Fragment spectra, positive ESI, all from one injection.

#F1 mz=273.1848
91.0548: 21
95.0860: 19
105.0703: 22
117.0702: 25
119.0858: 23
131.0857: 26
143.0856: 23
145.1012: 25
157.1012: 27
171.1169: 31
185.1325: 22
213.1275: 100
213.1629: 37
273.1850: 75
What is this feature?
Ion formula C18H25O2+; adduct and structure open. Confidence 1.00. Eluted at 10.5 min.
Fragment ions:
  91.0548 C7H7+
  95.0860 C7H11+
  105.0703 C8H9+
  117.0702 C9H9+
  119.0858 C9H11+
  131.0857 C10H11+
  143.0856 C11H11+
  145.1012 C11H13+
  157.1012 C12H13+
  171.1169 C13H15+
  185.1325 C14H17+
  213.1275 C15H17O+
  273.1850 precursor

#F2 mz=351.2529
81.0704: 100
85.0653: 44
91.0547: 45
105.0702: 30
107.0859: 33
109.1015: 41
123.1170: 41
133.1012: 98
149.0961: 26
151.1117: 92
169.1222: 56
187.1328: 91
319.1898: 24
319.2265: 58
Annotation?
Ion formula C21H35O4+; adduct and structure open. Confidence 1.00. Eluted at 10.5 min.
Fragment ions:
  81.0704 C6H9+
  85.0653 C5H9O+
  91.0547 C7H7+
  105.0702 C8H9+
  107.0859 C8H11+
  109.1015 C8H13+
  123.1170 C9H15+
  133.1012 C10H13+
  149.0961 C10H13O+
  151.1117 C10H15O+
  169.1222 C10H17O2+
  187.1328 C10H19O3+
  319.2265 C20H31O3+

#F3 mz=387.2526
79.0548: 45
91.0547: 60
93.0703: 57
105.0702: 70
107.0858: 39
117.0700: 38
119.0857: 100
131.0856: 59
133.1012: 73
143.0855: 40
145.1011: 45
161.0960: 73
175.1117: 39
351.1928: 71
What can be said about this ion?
Level 3: related to the [M+H]+ ion of 9-hydroxy-1,4a-dimethyl-7-propan-2-yl-2,3,4,9,10,10a-hexahydrophenanthrene-1-carboxylic acid, CC(C)c1ccc2c(c1)C(O)CC1C(C)(C(=O)O)CCCC21C, with +C4H6O (+70.0419 Da). So [M+H]+ of C24H34O4. The formula is firmer than the structure. Eluted at 10.5 min.
Fragment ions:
  79.0548 C6H7+
  91.0547 C7H7+
  93.0703 C7H9+
  105.0702 C8H9+
  107.0858 C8H11+
  117.0700 C9H9+
  119.0857 C9H11+
  131.0856 C10H11+
  133.1012 C10H13+
  143.0855 C11H11+
  145.1011 C11H13+
  161.0960 C11H13O+
  175.1117 C12H15O+

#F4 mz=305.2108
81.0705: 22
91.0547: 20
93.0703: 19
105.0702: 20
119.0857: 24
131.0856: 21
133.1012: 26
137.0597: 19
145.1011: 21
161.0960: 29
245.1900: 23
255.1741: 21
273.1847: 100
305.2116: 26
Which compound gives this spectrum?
Ion formula C19H29O3+; adduct and structure open. Confidence 1.00. Eluted at 10.5 min.
Fragment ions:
  81.0705 C6H9+
  91.0547 C7H7+
  93.0703 C7H9+
  105.0702 C8H9+
  119.0857 C9H11+
  131.0856 C10H11+
  133.1012 C10H13+
  137.0597 C8H9O2+
  145.1011 C11H13+
  161.0960 C11H13O+
  245.1900 C17H25O+
  255.1741 C18H23O+
  273.1847 C18H25O2+
  305.2116 precursor

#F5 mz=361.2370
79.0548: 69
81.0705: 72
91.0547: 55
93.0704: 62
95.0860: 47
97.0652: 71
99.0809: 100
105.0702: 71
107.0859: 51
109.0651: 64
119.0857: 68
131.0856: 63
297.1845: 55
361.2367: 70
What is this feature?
Ion formula C22H33O4+; adduct and structure open. Confidence 1.00. Eluted at 10.5 min.
Fragment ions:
  79.0548 C6H7+
  81.0705 C6H9+
  91.0547 C7H7+
  93.0704 C7H9+
  95.0860 C7H11+
  97.0652 C6H9O+
  99.0809 C6H11O+
  105.0702 C8H9+
  107.0859 C8H11+
  109.0651 C7H9O+
  119.0857 C9H11+
  131.0856 C10H11+
  297.1845 C20H25O2+
  361.2367 precursor

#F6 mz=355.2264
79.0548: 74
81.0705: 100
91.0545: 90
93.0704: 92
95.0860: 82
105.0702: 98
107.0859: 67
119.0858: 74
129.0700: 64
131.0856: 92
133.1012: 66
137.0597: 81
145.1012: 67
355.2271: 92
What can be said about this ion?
Ion formula C23H31O3+; adduct and structure open. Confidence 1.00. Eluted at 10.5 min.
Fragment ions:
  79.0548 C6H7+
  81.0705 C6H9+
  91.0545 C7H7+
  93.0704 C7H9+
  95.0860 C7H11+
  105.0702 C8H9+
  107.0859 C8H11+
  119.0858 C9H11+
  129.0700 C10H9+
  131.0856 C10H11+
  133.1012 C10H13+
  137.0597 C8H9O2+
  145.1012 C11H13+
  355.2271 precursor

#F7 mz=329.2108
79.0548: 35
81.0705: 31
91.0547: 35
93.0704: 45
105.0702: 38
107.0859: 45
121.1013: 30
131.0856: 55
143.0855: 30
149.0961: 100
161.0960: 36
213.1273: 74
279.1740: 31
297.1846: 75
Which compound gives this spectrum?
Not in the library, but it fragments like 9-hydroxy-1,4a-dimethyl-7-propan-2-yl-2,3,4,9,10,10a-hexahydrophenanthrene-1-carboxylic acid (CC(C)c1ccc2c(c1)C(O)CC1C(C)(C(=O)O)CCCC21C) offset by +12.0000 = +C. Likely C21H28O3, observed as [M+H]+. The formula is firmer than the structure. Eluted at 10.5 min.
Fragment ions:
  79.0548 C6H7+
  81.0705 C6H9+
  91.0547 C7H7+
  93.0704 C7H9+
  105.0702 C8H9+
  107.0859 C8H11+
  121.1013 C9H13+
  131.0856 C10H11+
  143.0855 C11H11+
  149.0961 C10H13O+
  161.0960 C11H13O+
  213.1273 C15H17O+

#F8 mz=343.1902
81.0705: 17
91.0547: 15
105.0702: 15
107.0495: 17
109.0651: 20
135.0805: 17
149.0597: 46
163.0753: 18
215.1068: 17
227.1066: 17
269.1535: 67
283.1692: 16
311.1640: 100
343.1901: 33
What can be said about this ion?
Ion formula C21H27O4+; adduct and structure open. Confidence 1.00. Eluted at 10.5 min.
Fragment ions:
  81.0705 C6H9+
  91.0547 C7H7+
  105.0702 C8H9+
  107.0495 C7H7O+
  109.0651 C7H9O+
  135.0805 C9H11O+
  149.0597 C9H9O2+
  163.0753 C10H11O2+
  215.1068 C14H15O2+
  227.1066 C15H15O2+
  269.1535 C18H21O2+
  283.1692 C19H23O2+
  311.1640 C20H23O3+
  343.1901 precursor

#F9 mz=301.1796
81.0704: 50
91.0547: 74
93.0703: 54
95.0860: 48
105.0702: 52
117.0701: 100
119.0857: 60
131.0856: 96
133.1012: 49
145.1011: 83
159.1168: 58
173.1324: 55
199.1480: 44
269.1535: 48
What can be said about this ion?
Ion formula C19H25O3+; adduct and structure open. Confidence 0.99. Eluted at 10.5 min.
Fragment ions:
  81.0704 C6H9+
  91.0547 C7H7+
  93.0703 C7H9+
  95.0860 C7H11+
  105.0702 C8H9+
  117.0701 C9H9+
  119.0857 C9H11+
  131.0856 C10H11+
  133.1012 C10H13+
  145.1011 C11H13+
  159.1168 C12H15+
  173.1324 C13H17+
  199.1480 C15H19+
  269.1535 C18H21O2+

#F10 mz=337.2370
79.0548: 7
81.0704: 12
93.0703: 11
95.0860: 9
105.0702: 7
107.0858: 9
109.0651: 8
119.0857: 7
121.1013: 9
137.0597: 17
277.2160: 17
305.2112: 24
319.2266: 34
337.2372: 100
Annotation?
Ion formula C20H33O4+; adduct and structure open. Confidence 1.00. Eluted at 10.5 min.
Fragment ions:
  79.0548 C6H7+
  81.0704 C6H9+
  93.0703 C7H9+
  95.0860 C7H11+
  105.0702 C8H9+
  107.0858 C8H11+
  109.0651 C7H9O+
  119.0857 C9H11+
  121.1013 C9H13+
  137.0597 C8H9O2+
  277.2160 C18H29O2+
  305.2112 C19H29O3+
  319.2266 C20H31O3+
  337.2372 precursor

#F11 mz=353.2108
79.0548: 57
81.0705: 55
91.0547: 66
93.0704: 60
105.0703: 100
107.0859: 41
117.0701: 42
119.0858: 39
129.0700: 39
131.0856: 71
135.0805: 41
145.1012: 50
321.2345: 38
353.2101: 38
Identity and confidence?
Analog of Gestodene (C#CC1(O)C=CC2C3CCC4=CC(=O)CCC4C3CCC21CC); mass difference +42.0106, +C2H2O. Ion C23H29O3+, neutral C23H28O3. The scaffold is a hypothesis. Eluted at 10.6 min.
Fragment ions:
  79.0548 C6H7+
  81.0705 C6H9+
  91.0547 C7H7+
  93.0704 C7H9+
  105.0703 C8H9+
  107.0859 C8H11+
  117.0701 C9H9+
  119.0858 C9H11+
  129.0700 C10H9+
  131.0856 C10H11+
  135.0805 C9H11O+
  145.1012 C11H13+
  353.2101 precursor

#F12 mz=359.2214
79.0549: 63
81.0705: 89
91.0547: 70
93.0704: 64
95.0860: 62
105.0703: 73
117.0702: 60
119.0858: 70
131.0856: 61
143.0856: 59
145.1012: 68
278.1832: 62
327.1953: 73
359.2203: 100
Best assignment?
Ion formula C22H31O4+; adduct and structure open. Confidence 1.00. Eluted at 10.6 min.
Fragment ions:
  79.0549 C6H7+
  81.0705 C6H9+
  91.0547 C7H7+
  93.0704 C7H9+
  95.0860 C7H11+
  105.0703 C8H9+
  117.0702 C9H9+
  119.0858 C9H11+
  131.0856 C10H11+
  143.0856 C11H11+
  145.1012 C11H13+
  327.1953 C21H27O3+
  359.2203 precursor

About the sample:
Source given for the study: environmental samples
Acquired on: Q Exactive
Preparation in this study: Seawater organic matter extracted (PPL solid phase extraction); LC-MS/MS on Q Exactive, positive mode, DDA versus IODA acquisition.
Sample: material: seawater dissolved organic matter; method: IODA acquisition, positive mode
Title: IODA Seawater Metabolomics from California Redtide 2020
